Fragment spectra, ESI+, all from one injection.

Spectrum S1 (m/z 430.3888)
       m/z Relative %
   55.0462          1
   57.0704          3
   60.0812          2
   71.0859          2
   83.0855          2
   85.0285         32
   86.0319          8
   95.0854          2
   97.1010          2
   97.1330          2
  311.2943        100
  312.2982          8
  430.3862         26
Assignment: Ion formula probably C25H52NO4+. RT 7.3 min.
Fragment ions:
430.3862 precursor
311.2943 C20H39O2+
85.0285 C4H5O2+

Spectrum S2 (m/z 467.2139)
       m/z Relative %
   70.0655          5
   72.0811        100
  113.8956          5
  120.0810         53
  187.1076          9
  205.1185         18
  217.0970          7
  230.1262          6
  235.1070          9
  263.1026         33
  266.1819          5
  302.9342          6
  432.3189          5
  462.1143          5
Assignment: Likely formula C21H30N4O8 ([M+H]+, ion C21H31N4O8+). Class: Polypeptides. RT 2.2 min.
Fragment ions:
263.1026 C13H15N2O4+
235.1070 C12H15N2O3+
217.0970 C12H13N2O2+
205.1185 C8H17N2O4+
187.1076 C8H15N2O3+
120.0810 C8H10N+
72.0811 C4H10N+
70.0655 C4H8N+
Ranked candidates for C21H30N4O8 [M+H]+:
15% CC(C)C(NC(=O)C(CC(=O)O)NC(=O)C(N)Cc1ccccc1)C(=O)NC(CO)C(=O)O (in silico)
5% CC(C)C(NC(=O)C(Cc1ccccc1)NC(=O)C(N)CC(=O)O)C(=O)NC(CO)C(=O)O (in silico)
80% something else

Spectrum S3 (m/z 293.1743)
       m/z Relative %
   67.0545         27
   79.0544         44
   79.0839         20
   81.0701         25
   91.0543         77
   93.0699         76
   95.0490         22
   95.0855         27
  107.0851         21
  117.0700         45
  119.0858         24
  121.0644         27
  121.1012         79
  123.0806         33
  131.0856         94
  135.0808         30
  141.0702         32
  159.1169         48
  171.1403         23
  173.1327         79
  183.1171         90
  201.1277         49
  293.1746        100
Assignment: Ion formula C17H25O4+; adduct and structure open. RT 5.5 min.
Fragment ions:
293.1746 precursor
201.1277 C14H17O+ loss of C3H8O3
183.1171 C14H15+
173.1327 C13H17+
159.1169 C12H15+
141.0702 C11H9+
135.0808 C9H11O+
131.0856 C10H11+
123.0806 C8H11O+
121.1012 C9H13+
121.0644 C8H9O+
119.0858 C9H11+
117.0700 C9H9+
107.0851 C8H11+
95.0855 C7H11+
95.0490 C6H7O+
93.0699 C7H9+
91.0543 C7H7+
81.0701 C6H9+
79.0544 C6H7+
67.0545 C5H7+

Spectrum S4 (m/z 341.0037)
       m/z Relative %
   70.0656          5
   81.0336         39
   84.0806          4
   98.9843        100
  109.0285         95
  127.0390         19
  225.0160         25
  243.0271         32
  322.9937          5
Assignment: Likely formula C6H14O12P2 ([M+H]+, ion C6H15O12P2+). Class: Organooxygen compounds. RT 0.5 min.
Fragment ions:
322.9937 C6H13O11P2+ loss of H2O
243.0271 C6H12O8P+ loss of H3PO4
127.0390 C6H7O3+
109.0285 C6H5O2+
98.9843 H4O4P+
81.0336 C5H5O+
Ranked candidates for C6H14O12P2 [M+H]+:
16% 1,6-di-O-phosphono-fructose, O=C(COP(=O)(O)O)C(O)C(O)C(O)COP(=O)(O)O
14% Fosfructose, O=P(O)(O)OCC1OC(O)(COP(=O)(O)O)C(O)C1O
9% 1D-Myo-inositol 1,3-bisphosphate, O=P(O)(O)OC1C(O)C(O)C(O)C(OP(=O)(O)O)C1O
7% Glucose-1,6-diphosphate, O=P(O)(O)OCC1OC(OP(=O)(O)O)C(O)C(O)C1O
4% O=P(O)(O)OCC1OC(O)C(OP(=O)(O)O)C(O)C1O (in silico)
50% something else

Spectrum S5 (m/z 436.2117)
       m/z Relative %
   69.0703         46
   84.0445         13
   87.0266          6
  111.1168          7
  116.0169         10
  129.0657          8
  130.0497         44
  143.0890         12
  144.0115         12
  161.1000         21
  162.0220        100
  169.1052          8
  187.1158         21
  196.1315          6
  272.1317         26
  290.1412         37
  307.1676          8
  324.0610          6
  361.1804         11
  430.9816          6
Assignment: Likely formula C18H33N3O7S ([M+H]+, ion C18H34N3O7S+). Class: Carboxylic acids and derivatives. RT 3.2 min.
Fragment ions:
361.1804 C16H29N2O5S+ loss of C2H5NO2
272.1317 C13H22NO3S+
187.1158 C10H19OS+
169.1052 C10H17S+
162.0220 C5H8NO3S+
161.1000 C8H17OS+
144.0115 C5H6NO2S+
143.0890 C8H15S+
130.0497 C5H8NO3+
129.0657 C5H9N2O2+
116.0169 C4H6NOS+
111.1168 C8H15+
87.0266 C4H7S+
84.0445 C4H6NO+
69.0703 C5H9+

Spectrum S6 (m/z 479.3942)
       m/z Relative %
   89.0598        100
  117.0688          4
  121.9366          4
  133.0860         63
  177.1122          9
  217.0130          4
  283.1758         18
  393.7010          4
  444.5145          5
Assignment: Likely formula C26H54O7 ([M+H]+, ion C26H55O7+). Class: Organooxygen compounds. RT 7.8 min.
Fragment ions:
283.1758 C12H27O7+
Ranked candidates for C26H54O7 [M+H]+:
29% 3,6,9,12,15,18-Hexaoxadotriacontan-1-ol, CCCCCCCCCCCCCCOCCOCCOCCOCCOCCOCCO
5% CCCCCCCCCCCCC(C)OCCOCCOCCOCCOCCOCCO (in silico)
66% something else

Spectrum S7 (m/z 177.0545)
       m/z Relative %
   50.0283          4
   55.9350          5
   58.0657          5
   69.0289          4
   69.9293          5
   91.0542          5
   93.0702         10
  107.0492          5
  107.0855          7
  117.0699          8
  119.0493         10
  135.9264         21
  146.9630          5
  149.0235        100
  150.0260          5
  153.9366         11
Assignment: Ion formula C10H9O3+; adduct and structure open. RT 5.0 min.
Fragment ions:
149.0235 C8H5O3+ loss of C2H4
119.0493 C8H7O+ loss of C2H2O2
107.0492 C7H7O+ loss of C3H2O2
93.0702 C7H9+ loss of C3O3
91.0542 C7H7+ loss of C3H2O3
Ranked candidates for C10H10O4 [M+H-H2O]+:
26% Monoethyl phthalate, CCOC(=O)c1ccccc1C(=O)O
74% something else

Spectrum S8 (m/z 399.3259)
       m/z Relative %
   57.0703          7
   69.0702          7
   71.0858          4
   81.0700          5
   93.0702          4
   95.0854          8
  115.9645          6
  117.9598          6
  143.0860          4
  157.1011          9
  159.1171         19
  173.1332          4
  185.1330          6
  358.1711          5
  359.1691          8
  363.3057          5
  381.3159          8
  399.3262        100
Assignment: Ion formula C27H43O2+; adduct and structure open. RT 7.8 min.
Fragment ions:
399.3262 precursor
381.3159 C27H41O+ loss of H2O
363.3057 C27H39+ loss of 2 H2O
185.1330 C14H17+
173.1332 C13H17+
159.1171 C12H15+
157.1011 C12H13+
143.0860 C11H11+
95.0854 C7H11+
93.0702 C7H9+
81.0700 C6H9+
71.0858 C5H11+
69.0702 C5H9+
57.0703 C4H9+
Ranked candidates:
14% CC(C)CCCC(C)C1CC=C2C3=C(CCC21C)C1(C)CCC(O)CC1CC3=O as [M+H]+
5% CC(C)CCCC(C)C1CCC2C3=C(CCC21C)C1(C)CCC(O)CC1(O)C(O)C3O as [M+H-2H2O]+
3% CC(C)CCCC(C)C1CCC2C3=CC=C4CC5(O)OC5CC4(C)C3CCC21C as [M+H]+
3% astropectenol B, CC(C)CCCC(C)C1CC2(O)OOC3CC4CC(O)CCC4(C)C4CCC1(C)C2C34 as [M+H-2H2O]+
75% something else

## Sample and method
Organism or sample type: Mus musculus
MS platform: Q Exactive
Preparation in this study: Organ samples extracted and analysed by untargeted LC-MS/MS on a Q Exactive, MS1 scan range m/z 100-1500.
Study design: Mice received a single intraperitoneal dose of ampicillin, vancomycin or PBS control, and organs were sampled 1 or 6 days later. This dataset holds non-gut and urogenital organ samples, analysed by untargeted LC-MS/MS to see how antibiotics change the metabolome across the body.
Sex: female
Material: lung
Project: ABX 3D Mouse Plates 22-28
